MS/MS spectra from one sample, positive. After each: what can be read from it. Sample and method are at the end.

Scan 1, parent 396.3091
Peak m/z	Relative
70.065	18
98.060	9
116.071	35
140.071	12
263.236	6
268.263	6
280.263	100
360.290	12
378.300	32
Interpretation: Ion formula C23H42NO4+; adduct and structure open. RT = 414 s.
Annotated peaks: 378.300 = C23H40NO3+ loss of H2O | 360.290 = C23H38NO2+ loss of 2 H2O | 280.263 = C18H34NO+ | 268.263 = C17H34NO+ | 263.236 = C18H31O+ | 140.071 = C7H10NO2+ | 116.071 = C5H10NO2+ | 98.060 = C5H8NO+ | 70.065 = C4H8N+

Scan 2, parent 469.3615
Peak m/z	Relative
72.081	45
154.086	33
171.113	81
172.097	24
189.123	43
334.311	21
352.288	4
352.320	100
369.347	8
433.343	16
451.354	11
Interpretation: Tentative composition C26H49N2O5+. RT = 367 s.
Annotated peaks: 451.354 = C26H47N2O4+ loss of H2O | 433.343 = C26H45N2O3+ loss of 2 H2O | 369.347 = C22H45N2O2+ | 352.320 = C22H42NO2+ | 334.311 = C22H40NO+ | 189.123 = C8H17N2O3+ | 172.097 = C8H14NO3+ | 171.113 = C8H15N2O2+ | 154.086 = C8H12NO2+ | 72.081 = C4H10N+

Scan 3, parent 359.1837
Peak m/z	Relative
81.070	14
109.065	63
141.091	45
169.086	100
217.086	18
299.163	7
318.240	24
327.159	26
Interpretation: C21H27O5+; most likely C21H26O5 as [M+H]+. No structure assigned. RT = 422 s.
Annotated peaks: 327.159 = C20H23O4+ loss of CH4O | 299.163 = C19H23O3+ loss of C2H4O2 | 217.086 = C13H13O3+ | 169.086 = C9H13O3+ | 141.091 = C8H13O2+ | 109.065 = C7H9O+ | 81.070 = C6H9+

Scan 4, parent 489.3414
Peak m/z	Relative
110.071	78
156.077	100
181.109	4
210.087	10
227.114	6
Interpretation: C27H45N4O4+; most likely C27H44N4O4 as [M+H]+. No structure assigned. RT = 360 s.
Annotated peaks: 227.114 = C9H15N4O3+ | 210.087 = C9H12N3O3+ | 181.109 = C8H13N4O+ | 156.077 = C6H10N3O2+ | 110.071 = C5H8N3+

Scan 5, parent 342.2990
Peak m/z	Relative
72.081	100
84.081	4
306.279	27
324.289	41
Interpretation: C20H40NO3+; most likely C20H39NO3 as [M+H]+. No structure assigned. RT = 380 s.
Annotated peaks: 324.289 = C20H38NO2+ loss of H2O | 306.279 = C20H36NO+ loss of 2 H2O | 84.081 = C5H10N+ | 72.081 = C4H10N+
Structure candidates for C20H39NO3 [M+H]+, most likely first: 12% 2-(pentadecanoylamino)pentanoic acid, CCCCCCCCCCCCCCC(=O)NC(CCC)C(=O)O | 88% none of these

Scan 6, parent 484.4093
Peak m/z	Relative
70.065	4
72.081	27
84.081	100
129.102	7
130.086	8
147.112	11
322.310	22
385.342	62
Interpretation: C27H54N3O4+; most likely C27H53N3O4 as [M+H]+. No structure assigned. RT = 384 s.
Annotated peaks: 385.342 = C22H45N2O3+ loss of C5H9NO | 322.310 = C21H40NO+ | 147.112 = C6H15N2O2+ | 130.086 = C6H12NO2+ | 129.102 = C6H13N2O+ | 84.081 = C5H10N+ | 72.081 = C4H10N+ | 70.065 = C4H8N+

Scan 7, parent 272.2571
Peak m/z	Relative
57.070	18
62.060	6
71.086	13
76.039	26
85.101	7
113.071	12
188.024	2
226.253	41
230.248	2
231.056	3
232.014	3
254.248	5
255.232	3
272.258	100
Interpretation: Level 3: C16H33NO2 | [M+H]+ | C(NCCCCCCCCCCCCCC)C(=O)O or isomer Chain, branch and double-bond positions are not determined. RT = 369 s.
Annotated peaks: 272.258 = C16H34NO2+ precursor | 226.253 = C15H32N+ loss of CH2O2 | 85.101 = C6H13+ | 76.039 = C2H6NO2+ | 71.086 = C5H11+ | 57.070 = C4H9+

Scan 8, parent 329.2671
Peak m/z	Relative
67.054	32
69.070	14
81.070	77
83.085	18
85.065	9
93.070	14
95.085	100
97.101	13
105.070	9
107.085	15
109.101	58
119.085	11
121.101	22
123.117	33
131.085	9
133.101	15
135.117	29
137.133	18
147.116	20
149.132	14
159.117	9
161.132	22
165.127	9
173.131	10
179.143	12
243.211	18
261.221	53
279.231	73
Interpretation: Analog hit: 8-hydroxy-8-(3-octyloxiran-2-yl)octanoic acid | CCCCCCCCC1OC1C(O)CCCCCCC(=O)O | [M+H]+ | delta +14.0157 | +CH2. Formula C19H36O4, [M+H]+. Likely change: one more CH2 (methylated form or homolog). The scaffold is a hypothesis. RT = 422 s.
Annotated peaks: 279.231 = C18H31O2+ loss of CH6O2 | 261.221 = C18H29O+ loss of CH8O3 | 243.211 = C18H27+ loss of CH10O4 | 173.131 = C13H17+ | 161.132 = C12H17+ | 159.117 = C12H15+ | 149.132 = C11H17+ | 147.116 = C11H15+ | 137.133 = C10H17+ | 135.117 = C10H15+ | 133.101 = C10H13+ | 131.085 = C10H11+ | 123.117 = C9H15+ | 121.101 = C9H13+ | 119.085 = C9H11+ | 109.101 = C8H13+ | 107.085 = C8H11+ | 105.070 = C8H9+ | 97.101 = C7H13+ | 95.085 = C7H11+ | 93.070 = C7H9+ | 85.065 = C5H9O+ | 83.085 = C6H11+ | 81.070 = C6H9+

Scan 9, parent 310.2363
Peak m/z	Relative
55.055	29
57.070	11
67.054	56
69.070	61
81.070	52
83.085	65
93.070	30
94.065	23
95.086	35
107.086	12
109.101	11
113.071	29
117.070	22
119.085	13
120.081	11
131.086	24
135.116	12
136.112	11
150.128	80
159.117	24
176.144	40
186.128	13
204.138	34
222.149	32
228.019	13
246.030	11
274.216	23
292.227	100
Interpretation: C18H32NO3+; most likely C18H31NO3 as [M+H]+. No structure assigned. RT = 418 s.
Annotated peaks: 292.227 = C18H30NO2+ loss of H2O | 274.216 = C18H28NO+ loss of 2 H2O | 222.149 = C13H20NO2+ loss of C5H12O | 176.144 = C12H18N+ | 159.117 = C12H15+ | 150.128 = C10H16N+ | 136.112 = C9H14N+ | 135.116 = C10H15+ | 131.086 = C10H11+ | 120.081 = C8H10N+ | 119.085 = C9H11+ | 117.070 = C9H9+ | 109.101 = C8H13+ | 107.086 = C8H11+ | 95.086 = C7H11+ | 94.065 = C6H8N+ | 93.070 = C7H9+ | 83.085 = C6H11+ | 81.070 = C6H9+ | 69.070 = C5H9+ | 67.054 = C5H7+ | 57.070 = C4H9+ | 55.055 = C4H7+
Structure candidates for C18H31NO3 [M+H]+, most likely first: 31% 8-(3-hydroxyimino-2-pentylcyclopenten-1-yl)octanoic acid, CCCCCC1=C(CCCCCCCC(=O)O)CCC1=NO | 69% none of these

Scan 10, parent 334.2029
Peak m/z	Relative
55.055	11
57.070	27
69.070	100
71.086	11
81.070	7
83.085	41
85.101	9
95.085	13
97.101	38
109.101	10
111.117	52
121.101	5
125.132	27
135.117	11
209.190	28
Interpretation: Ion formula C16H32NO4S+; adduct and structure open. RT = 377 s.
Annotated peaks: 209.190 = C14H25O+ | 135.117 = C10H15+ | 125.132 = C9H17+ | 121.101 = C9H13+ | 111.117 = C8H15+ | 109.101 = C8H13+ | 97.101 = C7H13+ | 95.085 = C7H11+ | 85.101 = C6H13+ | 83.085 = C6H11+ | 81.070 = C6H9+ | 71.086 = C5H11+ | 69.070 = C5H9+ | 57.070 = C4H9+ | 55.055 = C4H7+

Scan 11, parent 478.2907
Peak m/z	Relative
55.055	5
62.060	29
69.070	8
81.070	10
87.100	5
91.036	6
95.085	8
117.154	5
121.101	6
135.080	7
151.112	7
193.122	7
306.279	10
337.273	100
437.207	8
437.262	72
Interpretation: Ion formula C23H45NO7P+; adduct and structure open. RT = 401 s.
Annotated peaks: 337.273 = C21H37O3+ | 306.279 = C20H36NO+ | 193.122 = C12H17O2+ | 151.112 = C10H15O+ | 135.080 = C9H11O+ | 121.101 = C9H13+ | 95.085 = C7H11+ | 81.070 = C6H9+ | 69.070 = C5H9+ | 62.060 = C2H8NO+ | 55.055 = C4H7+

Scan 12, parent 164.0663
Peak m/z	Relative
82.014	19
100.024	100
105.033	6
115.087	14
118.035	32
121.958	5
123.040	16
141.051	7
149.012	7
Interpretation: No annotation. RT = 377 s

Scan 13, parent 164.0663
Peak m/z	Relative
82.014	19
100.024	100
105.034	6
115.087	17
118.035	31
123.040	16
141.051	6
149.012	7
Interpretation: No annotation. RT = 383 s

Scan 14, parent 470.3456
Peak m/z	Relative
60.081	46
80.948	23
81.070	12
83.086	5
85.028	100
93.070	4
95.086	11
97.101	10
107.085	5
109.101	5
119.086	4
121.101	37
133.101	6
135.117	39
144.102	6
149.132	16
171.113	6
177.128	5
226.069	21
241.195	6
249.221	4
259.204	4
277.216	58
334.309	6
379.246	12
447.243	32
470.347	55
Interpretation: Level 3: CAR 19:2;O2 | C26H47NO6 | [M+H]+. RT = 363 s.
Annotated peaks: 470.347 = C26H48NO6+ precursor | 334.309 = C22H40NO+ | 277.216 = C18H29O2+ | 249.221 = C17H29O+ | 241.195 = C18H25+ | 177.128 = C12H17O+ | 149.132 = C11H17+ | 144.102 = C7H14NO2+ | 135.117 = C10H15+ | 133.101 = C10H13+ | 121.101 = C9H13+ | 119.086 = C9H11+ | 109.101 = C8H13+ | 107.085 = C8H11+ | 97.101 = C7H13+ | 95.086 = C7H11+ | 93.070 = C7H9+ | 85.028 = C4H5O2+ | 83.086 = C6H11+ | 81.070 = C6H9+ | 60.081 = C3H10N+

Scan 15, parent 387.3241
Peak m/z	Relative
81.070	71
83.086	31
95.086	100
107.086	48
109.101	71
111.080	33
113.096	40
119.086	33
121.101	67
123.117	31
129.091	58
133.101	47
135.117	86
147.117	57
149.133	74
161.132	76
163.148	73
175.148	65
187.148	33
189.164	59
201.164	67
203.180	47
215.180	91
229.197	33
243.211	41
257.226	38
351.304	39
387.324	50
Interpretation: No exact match. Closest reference: 24(S)-hydroxycholesterol, CC(C)C(O)CCC(C)C1CCC2C3CC=C4CC(O)CCC4(C)C3CCC12C ([M+H-H2O]+ 385.3465), shifted by +1.9793 (+O -CH2). That gives C26H43O2+. Treat the relationship as a lead only. RT = 384 s.
Annotated peaks: 387.324 = C26H43O2+ precursor | 257.226 = C19H29+ | 215.180 = C16H23+ | 203.180 = C15H23+ | 201.164 = C15H21+ | 189.164 = C14H21+ | 187.148 = C14H19+ | 175.148 = C13H19+ | 163.148 = C12H19+ | 161.132 = C12H17+ | 149.133 = C11H17+ | 147.117 = C11H15+ | 135.117 = C10H15+ | 133.101 = C10H13+ | 129.091 = C7H13O2+ | 123.117 = C9H15+ | 121.101 = C9H13+ | 119.086 = C9H11+ | 113.096 = C7H13O+ | 111.080 = C7H11O+ | 109.101 = C8H13+ | 107.086 = C8H11+ | 95.086 = C7H11+ | 83.086 = C6H11+ | 81.070 = C6H9+

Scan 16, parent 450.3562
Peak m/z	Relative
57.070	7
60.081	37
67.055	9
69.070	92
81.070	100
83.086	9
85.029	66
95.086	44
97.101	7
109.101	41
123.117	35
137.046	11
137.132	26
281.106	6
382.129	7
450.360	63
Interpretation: Ion formula C27H48NO4+; adduct and structure open. RT = 396 s.
Annotated peaks: 450.360 = C27H48NO4+ precursor | 137.132 = C10H17+ | 123.117 = C9H15+ | 109.101 = C8H13+ | 97.101 = C7H13+ | 95.086 = C7H11+ | 85.029 = C4H5O2+ | 83.086 = C6H11+ | 81.070 = C6H9+ | 69.070 = C5H9+ | 67.055 = C5H7+ | 60.081 = C3H10N+ | 57.070 = C4H9+

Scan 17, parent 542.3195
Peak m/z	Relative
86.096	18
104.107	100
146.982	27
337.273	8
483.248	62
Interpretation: C26H50NNaO7P+; most likely C26H50NO7P as [M+Na]+. No structure assigned. RT = 403 s.
Annotated peaks: 483.248 = C23H41NaO7P+ loss of C3H9N | 337.273 = C21H37O3+ | 146.982 = C2H5NaO4P+ | 104.107 = C5H14NO+ | 86.096 = C5H12N+

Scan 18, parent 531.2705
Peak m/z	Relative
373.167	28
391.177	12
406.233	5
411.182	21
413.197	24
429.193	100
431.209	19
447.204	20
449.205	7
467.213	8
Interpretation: Not annotated. RT = 401 s

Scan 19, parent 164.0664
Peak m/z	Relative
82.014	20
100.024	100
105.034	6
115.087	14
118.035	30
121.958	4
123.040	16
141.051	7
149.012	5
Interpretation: Unassigned. RT = 395 s

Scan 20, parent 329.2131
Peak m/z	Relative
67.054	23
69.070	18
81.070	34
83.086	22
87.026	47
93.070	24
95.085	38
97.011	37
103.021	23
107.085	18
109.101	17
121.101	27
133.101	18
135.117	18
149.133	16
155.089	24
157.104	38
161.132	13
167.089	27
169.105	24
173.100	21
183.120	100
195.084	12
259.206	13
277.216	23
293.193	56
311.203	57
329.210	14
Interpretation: Ion formula C18H33O3S+; adduct and structure open. RT = 390 s.
Annotated peaks: 311.203 = C18H31O2S+ loss of H2O | 293.193 = C18H29OS+ loss of 2 H2O | 277.216 = C18H29O2+ loss of H4OS | 259.206 = C18H27O+ loss of H6O2S | 183.120 = C11H19S+ | 173.100 = C9H17OS+ | 169.105 = C10H17S+ | 167.089 = C10H15S+ | 161.132 = C12H17+ | 157.104 = C9H17S+ | 155.089 = C9H15S+ | 149.133 = C11H17+ | 135.117 = C10H15+ | 133.101 = C10H13+ | 121.101 = C9H13+ | 109.101 = C8H13+ | 107.085 = C8H11+ | 103.021 = C4H7OS+ | 97.011 = C5H5S+ | 95.085 = C7H11+ | 93.070 = C7H9+ | 87.026 = C4H7S+ | 83.086 = C6H11+ | 81.070 = C6H9+ | 69.070 = C5H9+ | 67.054 = C5H7+

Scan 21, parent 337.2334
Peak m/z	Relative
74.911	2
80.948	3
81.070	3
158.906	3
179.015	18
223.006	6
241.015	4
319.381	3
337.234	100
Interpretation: Not annotated. RT = 381 s

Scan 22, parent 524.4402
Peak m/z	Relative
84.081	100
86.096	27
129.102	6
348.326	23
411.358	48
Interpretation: C30H58N3O4+; most likely C30H57N3O4 as [M+H]+. No structure assigned. RT = 398 s.
Annotated peaks: 411.358 = C24H47N2O3+ | 348.326 = C23H42NO+ | 129.102 = C6H13N2O+ | 86.096 = C5H12N+ | 84.081 = C5H10N+

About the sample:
Sample origin: Ursus arctos
MS platform: Q Exactive
Material: feces
Extract: 50% methanol
Method: LC-MS/MS, Q Exactive, DDA
Study: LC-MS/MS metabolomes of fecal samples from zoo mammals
